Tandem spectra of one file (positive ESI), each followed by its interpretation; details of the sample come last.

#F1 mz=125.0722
42.033	20	C2H4N+ (C4H5NO lost)
43.018	30	C2H3O+ (C4H6N2 lost)
66.034	28	C4H4N+ (C2H5NO lost)
84.044	100	C4H6NO+ (C2H3N lost)
93.056	16
96.065	18
98.983	12
108.045	9	C6H6NO+ (NH3 lost)
110.084	9
Result: Composition C6H9N2O+; not identified further. tR 3428 s.

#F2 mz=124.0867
42.034	60	C2H4N+ (C4H6N2 lost)
69.069	2
80.944	4
83.061	47	C4H7N2+ (C2H3N lost)
96.044	3
124.087	100	precursor
Result: Composition C6H10N3+; not identified further. tR 3433 s.

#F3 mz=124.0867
42.034	95	C2H4N+ (C4H6N2 lost)
42.058	3
69.044	7	C3H5N2+ (C3H5N lost)
80.049	11	C5H6N+ (CH4N2 lost)
83.061	70	C4H7N2+ (C2H3N lost)
96.080	7
107.057	13
122.095	8
124.086	100	precursor
Result: Composition C6H10N3+; not identified further. tR 3434 s.

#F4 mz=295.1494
70.065	100	C4H8N+
71.067	10
72.081	39	C4H10N+
81.034	17	C5H5O+
97.029	11	C5H5O2+
114.054	31
115.087	34	C5H11N2O+
116.070	44	C5H10NO2+
128.071	43	C6H10NO2+
133.097	17	C5H13N2O2+
144.065	20	C6H10NO3+
154.090	11
158.082	14
164.091	14	C6H14NO4+
193.095	40
198.111	24	C10H16NO3+ (CH7NO4 lost)
211.109	13	C10H15N2O3+ (CH8O4 lost)
214.106	16	C10H16NO4+ (CH7NO3 lost)
232.117	25	C10H18NO5+ (CH5NO2 lost)
242.102	34	C11H16NO5+ (2 H2O + NH3 lost)
259.128	49	C11H19N2O5+ (2 H2O lost)
260.112	40	C11H18NO6+ (H2O + NH3 lost)
Result: C11H23N2O7+; most likely C11H22N2O7 as [M+H]+. No structure assigned. tR 3436 s.

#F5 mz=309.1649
55.053	5
83.072	5
84.081	100	C5H10N+
85.028	7	C4H5O2+
86.096	18	C5H12N+
97.061	6
97.073	7
111.043	11	C6H7O2+
128.070	46	C6H10NO2+
130.086	21	C6H12NO2+
142.082	6
146.079	5
147.113	28	C6H15N2O2+
164.108	11	C10H14NO+
173.092	6	C7H13N2O3+
194.114	10
212.125	31
225.123	16	C11H17N2O3+ (CH8O4 lost)
238.103	7
256.118	13	C12H18NO5+ (2 H2O + NH3 lost)
273.144	18	C12H21N2O5+ (2 H2O lost)
274.129	9	C12H20NO6+ (H2O + NH3 lost)
Result: C12H25N2O7+; most likely C12H24N2O7 as [M+H]+. No structure assigned. tR 3439 s.
Possible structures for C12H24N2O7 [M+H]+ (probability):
- fructosyl-lysine, NC(CCCCNCC(=O)C(O)C(O)C(O)CO)C(=O)O: 0.27
- NCCCCC(NCC1(O)OC(CO)C(O)C1O)C(=O)O: 0.06
- NC(CCCCNC1(CO)OC(CO)C(O)C1O)C(=O)O: 0.04
- NC(CCCCNCC1(O)OCC(O)C(O)C1O)C(=O)O: 0.04
- NCCCCC(NCC(=O)C(O)C(O)C(O)CO)C(=O)O: 0.03
- other: 0.56

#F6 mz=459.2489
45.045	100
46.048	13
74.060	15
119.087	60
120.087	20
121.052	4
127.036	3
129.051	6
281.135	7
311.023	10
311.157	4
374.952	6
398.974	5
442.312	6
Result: No confident match or formula. tR 3447 s.

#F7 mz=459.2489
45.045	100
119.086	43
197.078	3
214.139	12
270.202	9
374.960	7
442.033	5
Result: No confident match or formula. tR 3447 s.

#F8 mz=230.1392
42.034	3	C2H4N+
69.071	3
82.065	30	C5H8N+
100.076	3
107.060	14	C6H7N2+
124.088	22	C6H10N3+
128.109	5
148.087	10	C8H10N3+ (C4H6N2 lost)
149.081	13	C7H9N4+ (C5H7N lost)
189.113	6	C10H13N4+ (C2H3N lost)
230.139	100	precursor
Result: Composition C12H16N5+; not identified further. Class: Diazines. tR 3451 s.

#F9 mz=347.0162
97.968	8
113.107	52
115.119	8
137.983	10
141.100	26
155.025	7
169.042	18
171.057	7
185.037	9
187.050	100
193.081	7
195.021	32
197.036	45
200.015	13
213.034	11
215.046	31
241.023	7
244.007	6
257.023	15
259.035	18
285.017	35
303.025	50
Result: Not annotated. tR 3457 s.

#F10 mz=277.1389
70.066	97	C4H8N+
81.032	19
84.081	8	C5H10N+
89.059	7	C4H9O2+
92.048	13
111.042	7
114.054	30	C5H8NO2+
116.070	100	C5H10NO2+
126.092	12	C7H12NO+
127.087	7	C6H11N2O+
129.054	11	C6H9O3+
164.094	6
172.096	15	C8H14NO3+
193.096	32	C10H13N2O2+ (CH8O4 lost)
194.102	6	C7H16NO5+ (C4H5NO lost)
198.112	14	C10H16NO3+ (CH5NO3 lost)
213.121	10
214.108	13	C10H16NO4+ (CH5NO2 lost)
232.112	14
242.097	22
259.126	10
260.112	38	C11H18NO6+ (NH3 lost)
Result: Composition C11H21N2O6+; not identified further. Class: Carboxylic acids and derivatives. tR 3462 s.
Possible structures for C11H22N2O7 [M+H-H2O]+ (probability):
- NC(CCCNCC(=O)C(O)C(O)C(O)CO)C(=O)O (in silico): 0.13
- NC(CCCNCC1(O)OCC(O)C(O)C1O)C(=O)O: 0.09
- NC(CCCNCC1(O)OC(CO)C(O)C1O)C(=O)O (in silico): 0.04
- NCCCC(NCC(=O)C(O)C(O)C(O)CO)C(=O)O: 0.04
- other: 0.70

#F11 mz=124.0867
42.034	100	C2H4N+ (C4H6N2 lost)
43.017	4
67.041	12
69.044	5	C3H5N2+ (C3H5N lost)
83.059	53	C4H7N2+ (C2H3N lost)
96.087	9
107.061	12	C6H7N2+ (NH3 lost)
124.086	62	precursor
Result: Composition C6H10N3+; not identified further. tR 3465 s.

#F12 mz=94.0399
40.018	33	C2H2N+ (C2H2N2 lost)
52.018	8	C3H2N+ (CH2N2 lost)
67.029	100	C3H3N2+ (HCN lost)
77.015	4
94.040	71	precursor
Result: C4H4N3+; most likely C4H3N3 as [M+H]+. No structure assigned. tR 3466 s.
Possible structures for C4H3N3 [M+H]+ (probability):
- 1H-imidazole-5-carbonitrile, N#Cc1cnc[nH]1: 0.08
- 2-(aminomethylidene)propanedinitrile, N#CC(C#N)=CN: 0.07
- other: 0.85

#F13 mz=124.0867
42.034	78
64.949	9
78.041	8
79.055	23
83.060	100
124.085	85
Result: No confident match or formula. tR 3467 s.

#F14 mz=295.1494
44.050	18	C2H6N+
70.066	74	C4H8N+
72.081	43	C4H10N+
81.033	13	C5H5O+
84.081	12	C5H10N+
111.044	12	C6H7O2+
114.054	20	C5H8NO2+
116.070	100	C5H10NO2+
128.069	24
144.065	16	C6H10NO3+
146.081	30	C6H12NO3+
164.089	16
193.097	23	C10H13N2O2+
198.112	47	C10H16NO3+ (CH7NO4 lost)
211.104	17
214.104	21
241.118	36	C11H17N2O4+ (3 H2O lost)
242.101	87	C11H16NO5+ (2 H2O + NH3 lost)
259.128	62	C11H19N2O5+ (2 H2O lost)
260.112	82	C11H18NO6+ (H2O + NH3 lost)
277.138	47	C11H21N2O6+ (H2O lost)
295.147	20	precursor
Result: C11H23N2O7+; most likely C11H22N2O7 as [M+H]+. No structure assigned. Class: Carboxylic acids and derivatives. tR 3470 s.
Possible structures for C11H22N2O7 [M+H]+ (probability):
- NCCCC(NCC(=O)C(O)C(O)C(O)CO)C(=O)O: 0.15
- NC(CCCNCC(=O)C(O)C(O)C(O)CO)C(=O)O (in silico): 0.12
- NC(CCCNCC1(O)OCC(O)C(O)C1O)C(=O)O: 0.04
- other: 0.69

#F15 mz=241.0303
44.050	11
55.018	9
56.934	4
69.070	12
73.036	5
74.006	22	C2H4NS+
74.023	55	C2H4NO2+
120.012	100	C3H6NO2S+
122.028	16
151.982	29
177.997	3
Result: Level 2: Cystine | C6H12N2O4S2 | [M+H]+ | NC(CSSCC(N)C(=O)O)C(=O)O. Class: Organic acids and derivatives / Carboxylic acids and derivatives. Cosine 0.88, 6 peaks. tR 3479 s.

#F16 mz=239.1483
43.054	10	C3H7+
45.034	100	C2H5O+
85.063	10
89.060	33	C4H9O2+
90.063	10
139.073	12
168.148	4
Result: C10H23O6+; most likely C10H22O6 as [M+H]+. No structure assigned. tR 3479 s.
Possible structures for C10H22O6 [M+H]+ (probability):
- pentaethylene glycol, OCCOCCOCCOCCOCCO: 0.50
- other: 0.50

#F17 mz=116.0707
41.038	13	C3H5+ (C2H5NO2 lost)
42.034	37	C2H4N+ (C3H6O2 lost)
44.050	26	C2H6N+ (C3H4O2 lost)
46.066	11	C2H8N+ (C3H2O2 lost)
51.941	14
55.935	18
57.036	11
60.054	4
70.065	100	C4H8N+ (CH2O2 lost)
71.076	4
Result: Composition C5H10NO2+; not identified further. tR 3481 s.

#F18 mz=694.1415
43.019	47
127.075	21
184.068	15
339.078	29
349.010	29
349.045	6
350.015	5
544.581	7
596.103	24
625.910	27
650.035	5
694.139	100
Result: No annotation. tR 3481 s.

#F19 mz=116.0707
42.033	15	C2H4N+ (C3H6O2 lost)
44.050	23	C2H6N+ (C3H4O2 lost)
45.033	17	C2H5O+ (C3H5NO lost)
46.065	22	C2H8N+ (C3H2O2 lost)
56.049	47	C3H6N+ (C2H4O2 lost)
57.057	56
70.065	100	C4H8N+ (CH2O2 lost)
71.074	7
72.936	18
72.948	4
74.095	16
Result: Composition C5H10NO2+; not identified further. tR 3487 s.

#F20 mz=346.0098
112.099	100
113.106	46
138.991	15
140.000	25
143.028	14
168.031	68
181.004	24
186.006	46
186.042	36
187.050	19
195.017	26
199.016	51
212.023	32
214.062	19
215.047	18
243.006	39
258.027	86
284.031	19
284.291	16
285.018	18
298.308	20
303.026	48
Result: No confident match or formula. tR 3495 s.

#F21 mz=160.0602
41.040	11
42.035	100	C2H4N+
56.050	58	C3H6N+
60.044	19	C2H6NO+
74.059	16	C3H8NO+ (C3H2O3 lost)
86.060	100	C4H8NO+ (C2H2O3 lost)
88.040	69	C3H6NO2+ (C3H4O2 lost)
101.045	4
114.054	61	C5H8NO2+ (CH2O2 lost)
160.059	9	precursor
Result: Composition C6H10NO4+; not identified further. Class: Carboxylic acids and derivatives. tR 3498 s.

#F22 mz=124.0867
42.034	47	C2H4N+ (C4H6N2 lost)
56.051	2
82.064	8	C5H8N+ (CH2N2 lost)
83.061	58	C4H7N2+ (C2H3N lost)
106.063	4
107.059	11
124.088	100	precursor
Result: Composition C6H10N3+; not identified further. tR 3498 s.

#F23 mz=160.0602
42.034	25	C2H4N+
45.032	12
46.043	6
56.050	99	C3H6N+
58.029	12	C2H4NO+
58.063	3
59.012	11	C2H3O2+
60.045	100	C2H6NO+
68.048	5
70.064	9
86.060	82	C4H8NO+ (C2H2O3 lost)
88.039	38	C3H6NO2+ (C3H4O2 lost)
88.097	3
101.048	12
102.055	19	C4H8NO2+ (C2H2O2 lost)
114.055	15	C5H8NO2+ (CH2O2 lost)
132.065	20	C5H10NO3+ (CO lost)
Result: Composition C6H10NO4+; not identified further. Class: Carboxylic acids and derivatives. tR 3499 s.

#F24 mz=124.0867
42.034	100	C2H4N+ (C4H6N2 lost)
66.034	11	C4H4N+ (C2H6N2 lost)
83.060	96	C4H7N2+ (C2H3N lost)
107.058	9
124.086	100	precursor
Result: Composition C6H10N3+; not identified further. tR 3500 s.

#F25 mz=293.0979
56.050	5	C3H6N+
74.060	7	C3H8NO+
86.060	9	C4H8NO+
88.039	12	C3H6NO2+
114.055	16	C5H8NO2+
132.065	100	C5H10NO3+
160.060	76	C6H10NO4+ from *CCN(CC(=O)O)CC(=O)O
Result: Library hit: EDTA; C10H16N2O8; [M+H]+; O=C(O)CN(CCN(CC(=O)O)CC(=O)O)CC(=O)O. Class: Organic acids and derivatives > Carboxylic acids and derivatives. tR 3501 s.

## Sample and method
Source: Homo sapiens
Mass spectrometer: 6545 Q-TOF LC/MS
Dose: 12 uL injection
Study: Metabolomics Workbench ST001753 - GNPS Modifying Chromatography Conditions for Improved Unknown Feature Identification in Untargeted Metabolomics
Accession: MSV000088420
